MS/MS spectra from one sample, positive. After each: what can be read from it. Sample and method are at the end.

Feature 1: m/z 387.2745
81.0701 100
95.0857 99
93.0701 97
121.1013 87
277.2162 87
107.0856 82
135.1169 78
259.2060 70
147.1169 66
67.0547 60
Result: C21H39O6+; most likely C21H38O6 as [M+H]+. No structure assigned. Confidence 0.88. RT = 9.1 min

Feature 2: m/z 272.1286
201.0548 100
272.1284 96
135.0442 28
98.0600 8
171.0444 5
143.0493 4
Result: Formula C16H17NO3, ion [M+H]+. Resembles Piperyline (O=C(C=CC=Cc1ccc2c(c1)OCO2)N1CCCC1) but not peak for peak; possibly an isomer. Class: Benzodioxoles. RT = 9.1 min

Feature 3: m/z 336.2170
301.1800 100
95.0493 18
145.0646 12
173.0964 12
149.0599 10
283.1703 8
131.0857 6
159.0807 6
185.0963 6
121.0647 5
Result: C19H30NO4+; most likely C19H26O4 as [M+NH4]+. No structure assigned. Confidence 0.76. RT = 9.0 min

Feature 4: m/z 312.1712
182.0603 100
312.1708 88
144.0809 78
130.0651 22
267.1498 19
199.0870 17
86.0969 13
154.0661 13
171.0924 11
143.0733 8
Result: Composition C18H22N3O2+; not identified further. Confidence 1.00. RT = 8.3 min

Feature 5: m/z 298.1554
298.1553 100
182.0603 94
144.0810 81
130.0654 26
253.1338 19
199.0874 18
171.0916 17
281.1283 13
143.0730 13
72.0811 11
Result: C17H20N3O2+; most likely C17H19N3O2 as [M+H]+. No structure assigned. Confidence 0.98. RT = 7.5 min.
Ranked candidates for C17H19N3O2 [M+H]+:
CC(C)C1NC(=O)C2Cc3c([nH]c4ccccc34)CN2C1=O 0.38
CCCN1CC(=O)N2Cc3[nH]c4ccccc4c3CC2C1=O 0.18
none of these 0.44

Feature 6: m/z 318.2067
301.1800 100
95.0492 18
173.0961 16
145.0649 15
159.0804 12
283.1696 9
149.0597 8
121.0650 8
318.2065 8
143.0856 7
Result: Composition C19H28NO3+; not identified further. Confidence 0.94. RT = 9.0 min

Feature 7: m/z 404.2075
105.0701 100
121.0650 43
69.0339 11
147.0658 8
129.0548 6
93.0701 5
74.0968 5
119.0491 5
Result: C22H30NO6+; most likely C22H26O6 as [M+NH4]+. No structure assigned. Confidence 0.98. RT = 9.4 min.
Ranked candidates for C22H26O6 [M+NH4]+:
Cc1ccc(C2OC3COC(c4ccc(C)cc4)OC3C(C(O)CO)O2)cc1 0.47
Cc1ccc(C2OCC(C(O)C(O)C3COC(c4ccc(C)cc4)O3)O2)cc1 0.09
Cc1ccccc1C1OC2COC(c3ccccc3C)OC2C(C(O)CO)O1 0.04
Cc1ccc(C2OCC(C3OC(c4ccc(C)cc4)OC3C(O)CO)O2)cc1 0.03
none of these 0.37

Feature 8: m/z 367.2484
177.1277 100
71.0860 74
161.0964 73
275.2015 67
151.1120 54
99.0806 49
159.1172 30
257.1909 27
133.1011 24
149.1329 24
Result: C21H35O5+; most likely C21H34O5 as [M+H]+. No structure assigned. Confidence 0.84. RT = 9.3 min

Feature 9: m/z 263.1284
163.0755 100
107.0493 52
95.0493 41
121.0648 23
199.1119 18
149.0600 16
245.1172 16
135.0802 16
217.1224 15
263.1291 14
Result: Composition C15H19O4+; not identified further. Confidence 0.99. RT = 7.4 min

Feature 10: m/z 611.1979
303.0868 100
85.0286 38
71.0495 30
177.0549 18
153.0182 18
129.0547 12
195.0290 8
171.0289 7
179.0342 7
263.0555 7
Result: Neohesperidin, COc1ccc(C2CC(=O)c3c(O)cc(OC4OC(CO)C(O)C(O)C4OC4OC(C)C(O)C(O)C4O)cc3O2)cc1O or a close isomer (C28H34O15, [M+H]+). Class: Flavonoids. Confidence 1.00. RT = 6.0 min.
Ranked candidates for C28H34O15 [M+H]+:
Hesperidin, COc1ccc(C2CC(=O)c3c(O)cc(OC4OC(COC5OC(C)C(O)C(O)C5O)C(O)C(O)C4O)cc3O2)cc1O 0.30
Neohesperidin, COc1ccc(C2CC(=O)c3c(O)cc(OC4OC(CO)C(O)C(O)C4OC4OC(C)C(O)C(O)C4O)cc3O2)cc1O 0.18
Clematin, COc1cc(C2CC(=O)c3c(O)cc(OC4OC(COC5OC(C)C(O)C(O)C5O)C(O)C(O)C4O)cc3O2)ccc1O 0.04
none of these 0.48

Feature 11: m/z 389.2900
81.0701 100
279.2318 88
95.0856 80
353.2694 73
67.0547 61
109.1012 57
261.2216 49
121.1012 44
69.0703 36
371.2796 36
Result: C21H41O6+; most likely C21H40O6 as [M+H]+. No structure assigned. Class: Fatty Acyls. Confidence 0.99. RT = 9.8 min

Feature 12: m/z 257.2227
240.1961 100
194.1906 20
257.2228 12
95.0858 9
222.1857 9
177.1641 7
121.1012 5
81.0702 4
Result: C14H29N2O2+; most likely C14H28N2O2 as [M+H]+. No structure assigned. Class: Fatty Acyls. Confidence 0.80. RT = 7.6 min.
Ranked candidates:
tetradecanediamide, NC(=O)CCCCCCCCCCCCC(N)=O as [M+H]+ 0.44
13-cyanotridecanoic acid, N#CCCCCCCCCCCCCC(=O)O as [M+NH4]+ 0.07
none of these 0.49

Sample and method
MS platform: Q Exactive
Study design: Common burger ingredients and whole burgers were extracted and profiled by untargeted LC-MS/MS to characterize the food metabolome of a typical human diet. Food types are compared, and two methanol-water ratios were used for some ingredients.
Extract: methanol-water 1:1
Material: Mayonnaise
Method: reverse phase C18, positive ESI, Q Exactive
Data set: Burger ingredients common human diet
